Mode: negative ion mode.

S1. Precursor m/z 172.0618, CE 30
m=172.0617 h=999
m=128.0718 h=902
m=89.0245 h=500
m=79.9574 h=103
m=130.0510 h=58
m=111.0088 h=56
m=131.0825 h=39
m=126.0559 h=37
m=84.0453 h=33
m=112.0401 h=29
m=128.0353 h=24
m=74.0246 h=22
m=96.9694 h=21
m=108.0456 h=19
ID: Fragments: 130.0510 C5H8NO3-, 128.0718 C6H10NO2-, 89.0245 C3H5O3-. Likely formula C7H11NO4 ([M-H]-, ion C7H10NO4-). Retention time: 0.9 min.

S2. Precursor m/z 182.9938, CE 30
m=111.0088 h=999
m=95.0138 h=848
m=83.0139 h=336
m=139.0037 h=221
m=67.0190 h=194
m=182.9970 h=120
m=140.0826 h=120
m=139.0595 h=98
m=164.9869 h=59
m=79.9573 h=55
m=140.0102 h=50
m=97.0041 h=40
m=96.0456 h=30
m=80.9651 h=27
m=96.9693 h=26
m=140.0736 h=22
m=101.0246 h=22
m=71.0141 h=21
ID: Peaks explained: 111.0088 C5H3O3-, 95.0138 C5H3O2-. Likely formula C7H4O6 ([M-H]-, ion C7H3O6-). Retention time: 0.9 min.
Chance of each structure for C7H4O6 [M-H]-: 3-(2,5-dioxofuran-3-yl)-2-oxopropanoic acid, O=C1C=C(CC(=O)C(=O)O)C(=O)O1, p=11%; 2,7-dioxaspiro[4.4]nonane-1,3,6,8-tetrone, O=C1CC2(CC(=O)OC2=O)C(=O)O1, p=7%; 7,7a-dihydro-3aH-furo[3,4-c]pyran-1,3,4,6-tetrone, O=C1CC2C(=O)OC(=O)C2C(=O)O1, p=3%; other, p=79%

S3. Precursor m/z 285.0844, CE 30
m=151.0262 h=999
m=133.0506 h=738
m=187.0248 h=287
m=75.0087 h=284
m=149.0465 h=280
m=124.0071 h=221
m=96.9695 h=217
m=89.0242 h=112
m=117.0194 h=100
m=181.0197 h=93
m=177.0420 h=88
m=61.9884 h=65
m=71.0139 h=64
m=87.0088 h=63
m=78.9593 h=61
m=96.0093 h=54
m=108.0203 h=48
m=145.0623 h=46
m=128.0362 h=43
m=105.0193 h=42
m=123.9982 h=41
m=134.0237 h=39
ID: Ion formula C10H13N4O6-; adduct and structure open. This ion alone may not settle the call. Retention time: 0.9 min.

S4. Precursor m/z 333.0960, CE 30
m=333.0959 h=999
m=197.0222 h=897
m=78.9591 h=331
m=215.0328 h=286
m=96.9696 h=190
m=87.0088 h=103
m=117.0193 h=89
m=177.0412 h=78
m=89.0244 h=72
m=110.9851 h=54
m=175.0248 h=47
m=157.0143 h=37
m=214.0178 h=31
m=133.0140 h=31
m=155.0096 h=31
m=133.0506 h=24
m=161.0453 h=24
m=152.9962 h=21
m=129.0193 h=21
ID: Fragment formulas: 215.0328 C5H12O7P-, 197.0222 C5H10O6P-, 78.9591 O3P-. Ion formula C10H22O10P-; adduct and structure open. Retention time: 0.9 min.

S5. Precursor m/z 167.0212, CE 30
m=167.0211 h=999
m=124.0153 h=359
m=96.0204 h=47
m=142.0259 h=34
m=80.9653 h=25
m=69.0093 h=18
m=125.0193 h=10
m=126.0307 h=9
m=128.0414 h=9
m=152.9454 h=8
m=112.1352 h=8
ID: Main product ions: 124.0153 C4H2N3O2-, 96.0204 C3H2N3O-, 69.0093 C2HN2O-. Putatively Uric acid (C5H4N4O3, [M-H]-): [nH]1c(=O)[nH]c(=O)c2[nH]c(=O)[nH]c12. Retention time: 0.9 min.

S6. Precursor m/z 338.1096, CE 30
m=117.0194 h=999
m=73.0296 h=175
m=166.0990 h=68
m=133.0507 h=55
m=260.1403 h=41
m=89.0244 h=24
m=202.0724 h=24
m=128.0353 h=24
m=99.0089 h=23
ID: Peaks explained: 133.0507 C5H9O4-, 117.0194 C4H5O4-, 73.0296 C3H5O2-. Tentative composition C12H20NO10-. Retention time: 0.9 min.

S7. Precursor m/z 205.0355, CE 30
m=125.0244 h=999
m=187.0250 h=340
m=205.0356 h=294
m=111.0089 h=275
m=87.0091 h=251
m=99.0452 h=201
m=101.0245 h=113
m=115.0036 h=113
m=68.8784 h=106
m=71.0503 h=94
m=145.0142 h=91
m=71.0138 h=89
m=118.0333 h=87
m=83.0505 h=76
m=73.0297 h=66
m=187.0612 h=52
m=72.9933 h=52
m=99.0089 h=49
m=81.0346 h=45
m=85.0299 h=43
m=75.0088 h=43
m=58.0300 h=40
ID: Losses: H2O (water) to 187.0250. Tentative: 2-methylcitrate (C7H10O7, [M-H]-), CC(C(=O)O)C(O)(CC(=O)O)C(=O)O, or a close isomer. Retention time: 0.9 min.

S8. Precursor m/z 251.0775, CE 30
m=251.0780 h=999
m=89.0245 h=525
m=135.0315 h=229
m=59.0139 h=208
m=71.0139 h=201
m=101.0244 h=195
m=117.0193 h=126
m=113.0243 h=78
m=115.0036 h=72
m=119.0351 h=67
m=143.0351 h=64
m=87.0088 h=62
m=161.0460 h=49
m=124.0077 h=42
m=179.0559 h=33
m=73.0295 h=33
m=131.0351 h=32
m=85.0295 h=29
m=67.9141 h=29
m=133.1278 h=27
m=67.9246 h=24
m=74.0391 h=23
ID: Fragment formulas: 89.0245 C3H5O3-, 59.0139 C2H3O2-. Ion formula C9H15O8-; adduct and structure open. Retention time: 0.9 min.

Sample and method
Mass spectrometer: Thermo Scientific Q Exactive Plus
